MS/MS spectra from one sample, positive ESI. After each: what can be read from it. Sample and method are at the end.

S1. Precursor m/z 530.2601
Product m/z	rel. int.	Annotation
133.1012	49	C10H13+
147.0441	999	C9H7O2+
151.1118	63	C10H15O+
169.1222	128	C10H17O2+
187.1329	287	C10H19O3+
333.1690	75
Result: Likely formula C25H36O11 ([M+NH4]+, ion C25H40NO11+). tR 312 s.

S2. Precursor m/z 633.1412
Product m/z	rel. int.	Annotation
423.0684	40	C20H16NaO9+
453.0792	49	C21H18NaO10+
477.0775	44
495.0899	234	C23H20NaO11+
507.0889	68
513.0996	276	C23H22NaO12+
525.1011	234	C24H22NaO12+
537.0996	51
543.1099	169
579.1098	131
597.1216	328
615.1320	999	C27H28NaO15+ (loss of H2O)
633.1427	829	precursor
Result: [M+Na]+ of C27H30O16: Luteolin 6-C-glucoside 8-C-arabinoside, O=c1cc(-c2ccc(O)c(O)c2)oc2c(C3OC(CO)C(O)C(O)C3O)c(O)c(C3OC(CO)C(O)C(O)C3O)c(O)c12, or an isomer much like it. Class: Flavonoids. tR 217 s.
Ranked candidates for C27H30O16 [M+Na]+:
Luteolin 6-C-glucoside 8-C-arabinoside, O=c1cc(-c2ccc(O)c(O)c2)oc2c(C3OC(CO)C(O)C(O)C3O)c(O)c(C3OC(CO)C(O)C(O)C3O)c(O)c12: 29%
something else: 71%

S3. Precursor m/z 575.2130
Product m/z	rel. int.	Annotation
85.0288	52	C4H5O2+
179.0701	127	C10H11O3+
192.0780	174	C11H12O3+•
213.0908	64	C14H13O2+
231.1017	57	C14H15O3+
353.1020	62	C20H17O6+
395.1485	240	C23H23O6+
413.1593	999	C23H25O7+
Result: Likely formula C29H34O12 ([M+H]+, ion C29H35O12+). tR 332 s.

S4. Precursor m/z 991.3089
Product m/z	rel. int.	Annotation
71.0498	47	C4H7O+
85.0289	82	C4H5O2+
105.0338	226	C7H5O+
251.0909	163
287.0549	999	C15H11O6+
537.1388	146
Result: Likely formula C46H54O24 ([M+H]+, ion C46H55O24+). Class: Flavonoids. tR 313 s.

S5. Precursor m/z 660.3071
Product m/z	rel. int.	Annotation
227.1273	64
245.1386	242	C12H21O5+
283.1544	130	C15H23O5+
301.1646	999	C15H25O6+
319.1740	98
Result: Likely formula C27H46O17 ([M+NH4]+, ion C27H50NO17+). tR 250 s.

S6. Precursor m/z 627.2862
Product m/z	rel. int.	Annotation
147.1167	77	C11H15+
165.1272	99	C11H17O+
205.0473	45
229.1435	76	C12H21O4+
267.1589	466	C15H23O4+
285.1695	999	C15H25O5+
Result: Composition C27H47O16+; not identified further. tR 299 s.

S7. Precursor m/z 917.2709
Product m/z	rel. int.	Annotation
71.0499	47	C4H7O+
85.0289	103	C4H5O2+
137.0596	105	C8H9O2+
177.0546	803	C10H9O3+
231.0652	158	C13H11O4+
247.0597	46	C13H11O5+
287.0551	368	C15H11O6+
305.1019	999	C16H17O6+
323.1125	343	C16H19O7+
Result: Composition C43H49O22+; not identified further. Class: Flavonoids. tR 308 s.

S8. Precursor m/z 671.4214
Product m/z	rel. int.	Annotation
69.0706	172	C5H9+
81.0705	260	C6H9+
83.0861	214	C6H11+
85.0290	144	C4H5O2+
95.0860	586	C7H11+
97.1015	271	C7H13+
109.1014	360	C8H13+
111.1170	263	C8H15+
123.1171	376	C9H15+
125.1327	183	C9H17+
137.1324	212	C10H17+
149.1327	174	C11H17+
151.1479	439	C11H19+
163.1489	120	C12H19+
165.1641	196	C12H21+
205.1958	133	C15H25+
275.2729	271
281.2845	189	C19H37O+
293.2843	999	C20H37O+
299.2952	203	C19H39O2+
311.2939	802	C20H39O2+
329.3044	286
Result: Likely formula C32H62O14 ([M+H]+, ion C32H63O14+). tR 313 s.

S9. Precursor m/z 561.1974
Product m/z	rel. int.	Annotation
85.0289	62	C4H5O2+
153.0546	42	C8H9O3+
165.0546	85	C9H9O3+
177.0544	76	C10H9O3+
178.0624	75
213.0910	65	C14H13O2+
231.1012	59	C14H15O3+
313.0707	42	C17H13O6+
339.0858	79	C19H15O6+
381.1334	249	C22H21O6+
397.0923	53	C21H17O8+
399.1439	999	C22H23O7+
415.1021	319	C21H19O9+
Result: Likely formula C28H32O12 ([M+H]+, ion C28H33O12+). tR 306 s.

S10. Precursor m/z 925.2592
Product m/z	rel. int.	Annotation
128.8267	52
175.1017	72
217.1527	60
247.8848	60
263.7408	54
331.0998	169	C12H20NaO9+
477.1572	999
651.0283	61	C20H20NaO23+
747.4967	81
753.2985	65
779.2030	354	C33H40NaO20+
891.7522	59
925.2556	794	precursor
Result: Composition C39H50NaO24+; not identified further. Class: Flavonoids. tR 116 s.

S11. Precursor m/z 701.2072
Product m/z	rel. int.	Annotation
329.0653	618	C17H13O7+
331.0821	59	C17H15O7+
509.1472	53	C27H25O10+
521.1458	292	C28H25O10+
539.1544	999	C28H27O11+
Result: Likely formula C34H36O16 ([M+H]+, ion C34H37O16+). Class: Isoflavonoids. tR 309 s.

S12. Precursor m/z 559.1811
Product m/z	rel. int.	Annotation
85.0289	43	C4H5O2+
336.0626	113	C19H12O6+•
337.0709	168	C19H13O6+
379.1174	500	C22H19O6+
397.1285	999	C22H21O7+
559.1797	103	precursor
Result: Tentative composition C28H31O12+. tR 280 s.

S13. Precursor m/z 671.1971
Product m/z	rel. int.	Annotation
271.0604	40	C15H11O5+
299.0548	250	C16H11O6+
301.0698	80
329.0647	94
479.1342	56	C26H23O9+
491.1334	392	C27H23O9+
509.1442	999	C27H25O10+
671.1950	41	precursor
Result: Likely formula C33H34O15 ([M+H]+, ion C33H35O15+). Class: Isoflavonoids. tR 310 s.

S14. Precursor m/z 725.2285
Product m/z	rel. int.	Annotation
71.0499	101	C4H7O+
82.8935	57
85.0289	228	C4H5O2+
90.9920	56
129.0544	98	C6H9O3+
253.8380	61
271.0605	176	C15H11O5+
287.0546	999	C15H11O6+
336.3715	115
336.4054	80
372.8266	81
433.1127	230	C21H21O10+
464.0259	65
528.2557	65
685.3887	75
Result: Likely formula C33H40O18 ([M+H]+, ion C33H41O18+). Class: Flavonoids. tR 261 s.
Ranked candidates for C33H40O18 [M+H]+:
Kaempferol-3-Rhamnoside-4''-Rhamnoside-7-Rhamnoside, CC1OC(Oc2cc(O)c3c(=O)c(OC4OC(C)C(OC5OC(C)C(O)C(O)C5O)C(O)C4O)c(-c4ccc(O)cc4)oc3c2)C(O)C(O)C1O: 13%
CC1OC(Oc2cc(O)c3c(=O)c(OC4OC(C)C(O)C(O)C4OC4OC(C)C(O)C(O)C4O)c(-c4ccc(O)cc4)oc3c2)C(O)C(O)C1O: 4%
something else: 83%

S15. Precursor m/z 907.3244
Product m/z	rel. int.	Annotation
71.0498	67	C4H7O+
85.0289	122	C4H5O2+
93.0704	102	C7H9+
99.0444	51	C5H7O2+
111.0444	86	C6H7O2+
111.0807	72	C7H11O+
119.0857	64	C9H11+
121.0649	46	C8H9O+
121.1014	147	C9H13+
129.0550	61	C6H9O3+
147.0652	50	C6H11O4+
149.0963	84	C10H13O+
163.0748	53	C10H11O2+
259.1332	74	C16H19O3+
277.1431	77	C16H21O4+
287.0549	999	C15H11O6+
295.1537	167	C16H23O5+
299.0541	63
310.9547	43
313.1646	174	C16H25O6+
381.3213	48
661.0789	54
Result: Likely formula C43H54O21 ([M+H]+, ion C43H55O21+). Class: Flavonoids. tR 319 s.

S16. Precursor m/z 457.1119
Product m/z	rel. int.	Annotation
295.0594	67
307.0591	134
325.0384	47
325.0704	999	C18H13O6+
337.0705	459	C19H13O6+
351.0861	85	C20H15O6+
365.1021	114	C21H17O6+ (loss of C2H4O4)
375.0873	51	C22H15O6+ (loss of CH6O4)
379.0810	897	C21H15O7+ (loss of C2H6O3)
391.0804	166
393.0969	57	C22H17O7+ (loss of CH2O2 + H2O)
403.0806	255	C23H15O7+ (loss of 3 H2O)
409.0916	207	C22H17O8+ (loss of CH4O2)
421.0918	287	C23H17O8+ (loss of 2 H2O)
439.1022	336	C23H19O9+ (loss of H2O)
457.1127	653	precursor
Result: Composition C23H21O10+; not identified further. Possibly formed in the source. tR 229 s.

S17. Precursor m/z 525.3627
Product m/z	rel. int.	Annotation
81.0704	253	C6H9+
85.0653	231	C5H9O+
95.0859	250	C7H11+
99.0808	302	C6H11O+
109.1014	184	C8H13+
111.1169	78	C8H15+
121.1013	114	C9H13+
123.1170	145	C9H15+
135.1165	80	C10H15+
137.1326	176	C10H17+
139.1112	75	C9H15O+
149.1324	271	C11H17+
163.1482	160	C12H19+
177.1637	345	C13H21+
195.1743	416	C13H23O+
213.1848	999	C13H25O2+
273.2567	68
279.2681	75	C19H35O+
291.2681	323
297.2794	139	C19H37O2+
309.2785	534
327.2888	381	C20H39O3+
Result: Likely formula C26H52O10 ([M+H]+, ion C26H53O10+). Class: Fatty Acyls. tR 283 s.

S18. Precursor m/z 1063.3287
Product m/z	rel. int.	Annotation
85.0289	98	C4H5O2+
129.0545	47	C6H9O3+
137.0598	87	C8H9O2+
177.0546	737	C10H9O3+
231.0650	111	C13H11O4+
287.0551	317	C15H11O6+
305.1017	999	C16H17O6+
323.1121	455	C16H19O7+
Result: Composition C49H59O26+; not identified further. Class: Flavonoids. tR 296 s.

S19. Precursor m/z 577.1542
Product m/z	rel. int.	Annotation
295.0600	188	C17H11O5+
307.0593	156
325.0703	614	C18H13O6+
337.0708	168	C19H13O6+
349.0705	254	C20H13O6+
379.0810	999	C21H15O7+
391.0808	355
403.0806	322
409.0915	683	C22H17O8+
421.0913	389
427.1023	768	C22H19O9+
439.1023	432	C23H19O9+
457.1129	955	C23H21O10+
463.1031	234	C25H19O9+
481.1129	660	C25H21O10+ (loss of C2H8O4)
499.1231	332	C25H23O11+ (loss of C2H6O3)
505.1126	166	C27H21O10+ (loss of H8O4)
511.1234	312	C26H23O11+ (loss of CH6O3)
523.1232	374	C27H23O11+ (loss of 3 H2O)
541.1345	367	C27H25O12+ (loss of 2 H2O)
559.1441	325	C27H27O13+ (loss of H2O)
577.1542	158	precursor
Result: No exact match. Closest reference: 5,7-dihydroxy-3-(4-hydroxyphenyl)-6,8-bis[3,4,5-trihydroxy-6-(hydroxymethyl)oxan-2-yl]chromen-4-one, O=c1c(-c2ccc(O)cc2)coc2c(C3OC(CO)C(O)C(O)C3O)c(O)c(C3OC(CO)C(O)C(O)C3O)c(O)c12 ([M+H]+ 595.1657), shifted by -18.0106 (-H2O). That gives C27H29O14+. Treat the relationship as a lead only. tR 229 s.

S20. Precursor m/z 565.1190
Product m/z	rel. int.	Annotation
85.0289	114	C4H5O2+
109.0287	56	C6H5O2+
127.0391	114	C6H7O3+
159.0289	53	C6H7O5+
317.0653	999	C16H13O7+
Result: [M+H]+ of C25H24O15: Isorhamnetin 3-(6''-malonylglucoside), COc1cc(-c2oc3cc(O)cc(O)c3c(=O)c2OC2OC(COC(=O)CC(=O)O)C(O)C(O)C2O)ccc1O, or an isomer much like it. Class: Flavonoids. tR 303 s.
Ranked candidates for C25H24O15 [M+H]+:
Isorhamnetin 3-(6''-malonylglucoside), COc1cc(-c2oc3cc(O)cc(O)c3c(=O)c2OC2OC(COC(=O)CC(=O)O)C(O)C(O)C2O)ccc1O: 36%
something else: 64%

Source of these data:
Species: Amorpha fruticosa
MS platform: Orbitrap Fusion
This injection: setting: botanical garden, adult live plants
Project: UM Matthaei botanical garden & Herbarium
Tags: Plant peptides
